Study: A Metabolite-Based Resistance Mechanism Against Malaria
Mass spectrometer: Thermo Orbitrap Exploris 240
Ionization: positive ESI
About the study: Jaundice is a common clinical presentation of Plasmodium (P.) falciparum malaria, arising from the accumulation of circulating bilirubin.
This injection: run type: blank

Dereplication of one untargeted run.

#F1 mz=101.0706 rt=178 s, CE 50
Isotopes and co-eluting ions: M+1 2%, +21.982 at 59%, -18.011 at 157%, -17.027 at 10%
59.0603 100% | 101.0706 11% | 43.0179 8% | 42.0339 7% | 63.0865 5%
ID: Likely formula C4H8N2O ([M+H]+, ion C4H9N2O+). Confidence 0.99.
Peaks:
  101.0706 = precursor
  59.0603 = C2H7N2+ loss of C2H2O
  43.0179 = C2H3O+ loss of C2H6N2
  42.0339 = C2H4N+ loss of C2H5NO

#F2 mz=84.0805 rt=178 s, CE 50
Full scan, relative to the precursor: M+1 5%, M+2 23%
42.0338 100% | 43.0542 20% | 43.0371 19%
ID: Composition C5H10N+; not identified further. May be an in-source fragment. Confidence 0.91.
Peaks:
  43.0542 = C3H7+ loss of C2H3N
  42.0338 = C2H4N+ loss of C3H6

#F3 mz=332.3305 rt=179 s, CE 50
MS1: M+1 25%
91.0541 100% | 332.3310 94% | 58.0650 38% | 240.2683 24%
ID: [M]+ of C23H42N: Benzyl-dimethyl-tetradecylammonium, CCCCCCCCCCCCCC[N+](C)(C)Cc1ccccc1, or an isomer much like it. Confidence 0.97.
Peaks:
  332.3310 = precursor
  240.2683 = C16H34N+ loss of C7H8
  91.0541 = C7H7+
  58.0650 = C3H8N+
Ranked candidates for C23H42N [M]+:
  Benzyl-dimethyl-tetradecylammonium, CCCCCCCCCCCCCC[N+](C)(C)Cc1ccccc1: 97%
  something else: 3%
